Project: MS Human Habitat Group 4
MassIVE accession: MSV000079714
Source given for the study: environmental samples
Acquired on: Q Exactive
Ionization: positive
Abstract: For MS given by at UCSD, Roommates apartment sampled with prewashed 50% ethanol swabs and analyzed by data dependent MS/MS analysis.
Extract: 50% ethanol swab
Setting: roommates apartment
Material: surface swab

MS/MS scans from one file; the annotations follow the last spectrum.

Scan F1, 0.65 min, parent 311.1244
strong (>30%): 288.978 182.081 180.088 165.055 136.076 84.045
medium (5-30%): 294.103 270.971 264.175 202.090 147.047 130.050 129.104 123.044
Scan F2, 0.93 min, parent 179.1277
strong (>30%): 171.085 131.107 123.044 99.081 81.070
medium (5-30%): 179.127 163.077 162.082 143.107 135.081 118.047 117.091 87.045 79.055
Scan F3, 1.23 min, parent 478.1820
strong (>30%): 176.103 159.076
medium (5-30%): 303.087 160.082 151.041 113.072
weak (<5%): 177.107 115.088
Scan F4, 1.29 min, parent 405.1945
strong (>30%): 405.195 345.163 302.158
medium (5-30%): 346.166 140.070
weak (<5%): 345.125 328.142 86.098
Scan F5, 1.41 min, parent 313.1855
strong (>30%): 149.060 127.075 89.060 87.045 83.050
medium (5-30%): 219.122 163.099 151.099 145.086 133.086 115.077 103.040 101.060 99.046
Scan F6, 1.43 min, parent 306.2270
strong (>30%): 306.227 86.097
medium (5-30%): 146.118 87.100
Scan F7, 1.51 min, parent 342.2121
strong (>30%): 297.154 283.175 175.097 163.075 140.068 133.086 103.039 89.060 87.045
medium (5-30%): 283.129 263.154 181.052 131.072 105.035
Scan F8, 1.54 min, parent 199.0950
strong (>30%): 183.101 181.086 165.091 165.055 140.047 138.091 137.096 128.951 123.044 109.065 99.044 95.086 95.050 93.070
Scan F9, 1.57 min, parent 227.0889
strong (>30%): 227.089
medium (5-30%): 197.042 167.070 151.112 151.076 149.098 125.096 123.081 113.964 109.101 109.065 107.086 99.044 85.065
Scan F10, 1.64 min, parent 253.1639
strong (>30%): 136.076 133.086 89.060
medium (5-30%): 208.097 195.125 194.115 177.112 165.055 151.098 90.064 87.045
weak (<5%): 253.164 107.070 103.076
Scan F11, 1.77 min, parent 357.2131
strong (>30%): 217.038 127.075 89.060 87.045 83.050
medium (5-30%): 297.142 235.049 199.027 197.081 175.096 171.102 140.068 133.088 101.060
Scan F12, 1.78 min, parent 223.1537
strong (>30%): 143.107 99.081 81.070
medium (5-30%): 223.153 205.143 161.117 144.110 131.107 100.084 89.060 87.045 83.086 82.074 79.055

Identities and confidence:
F1 (311.1244): Level 3: C14H18N2O6 | [M+H]+ | Glutamyltyrosine or isomer | NC(CCC(=O)NC(Cc1ccc(O)cc1)C(=O)O)C(=O)O. Class: Organic acids and derivatives > Carboxylic acids and derivatives.
Fragment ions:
84.045: C4H6NO+
123.044: C7H7O2+
130.050: C5H8NO3+
136.076: C8H10NO+
165.055: C9H9O3+
182.081: C9H12NO3+
F2 (179.1277): Ion C8H19O4+, likely [M+H]+ of C8H18O4; structure open.
Fragment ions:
79.055: C6H7+
81.070: C6H9+ (loss of C2H10O4)
87.045: C4H7O2+ (loss of C4H12O2)
99.081: C6H11O+ (loss of C2H8O3)
117.091: C6H13O2+ (loss of C2H6O2)
131.107: C7H15O2+ (loss of CH4O2)
143.107: C8H15O2+ (loss of 2 H2O)
179.127: precursor
F3 (478.1820): No confident match or formula.
F4 (405.1945): No confident match or formula.
F5 (313.1855): Ion C13H29O8+, likely [M+H]+ of C13H28O8; structure open.
Candidates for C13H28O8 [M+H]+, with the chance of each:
pentaerythritol ethoxylate (3/4 EO/OH), OCCOCC(COCCO)(COCCO)COCCO (16%)
OCCOCCOCC(CO)(COCCO)COCCO (5%)
other (79%)
Fragment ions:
83.050: C5H7O+
87.045: C4H7O2+
89.060: C4H9O2+
101.060: C5H9O2+
103.040: C4H7O3+
127.075: C7H11O2+
145.086: C7H13O3+
149.060: C9H9O2+
219.122: C10H19O5+ (loss of C3H10O3)
F6 (306.2270): Ion formula probably C15H32NO5+.
Fragment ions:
86.097: C5H12N+
146.118: C7H16NO2+
306.227: precursor
F7 (342.2121): Ion C14H32NO8+, likely [M+NH4]+ of C14H28O8; structure open.
Fragment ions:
87.045: C4H7O2+
89.060: C4H9O2+
103.039: C4H7O3+
163.075: C10H11O2+
175.097: C8H15O4+
283.175: C12H27O7+ (loss of C2H5NO)
297.154: C12H25O8+ (loss of C2H7N)
F8 (199.0950): Ion C10H15O4+, likely [M+H]+ of C10H14O4; structure open.
Fragment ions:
93.070: C7H9+
95.050: C6H7O+
95.086: C7H11+
99.044: C5H7O2+
109.065: C7H9O+ (loss of C3H6O3)
123.044: C7H7O2+ (loss of C3H8O2)
137.096: C9H13O+ (loss of CH2O3)
140.047: C7H8O3+•
165.055: C9H9O3+ (loss of CH6O)
181.086: C10H13O3+ (loss of H2O)
F9 (227.0889): Ion C9H16NaO5+, likely [M+Na]+ of C9H16O5; structure open. This ion alone may not settle the call.
Fragment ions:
85.065: C5H9O+
99.044: C5H7O2+
107.086: C8H11+
109.065: C7H9O+
109.101: C8H13+
123.081: C8H11O+
125.096: C8H13O+
151.076: C9H11O2+ (loss of H5NaO3)
167.070: C9H11O3+ (loss of H5NaO2)
197.042: C7H10NaO5+ (loss of C2H6)
227.089: precursor
F10 (253.1639): Ion C11H25O6+, likely [M+H]+ of C11H24O6; structure open. Class: Organooxygen compounds.
Fragment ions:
87.045: C4H7O2+
89.060: C4H9O2+
103.076: C5H11O2+
107.070: C4H11O3+
177.112: C8H17O4+ (loss of C3H8O2)
253.164: precursor
F11 (357.2131): Ion C15H33O9+, likely [M+H]+ of C15H32O9; structure open. Class: Organooxygen compounds.
Fragment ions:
83.050: C5H7O+
87.045: C4H7O2+
89.060: C4H9O2+
101.060: C5H9O2+
127.075: C7H11O2+
171.102: C9H15O3+
175.096: C8H15O4+
F12 (223.1537): Ion C10H23O5+, likely [M+H]+ of C10H22O5; structure open.
Fragment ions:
79.055: C6H7+
81.070: C6H9+
83.086: C6H11+
87.045: C4H7O2+
89.060: C4H9O2+
99.081: C6H11O+
131.107: C7H15O2+ (loss of C3H8O3)
143.107: C8H15O2+ (loss of C2H8O3)
161.117: C8H17O3+ (loss of C2H6O2)
205.143: C10H21O4+ (loss of H2O)
223.153: precursor
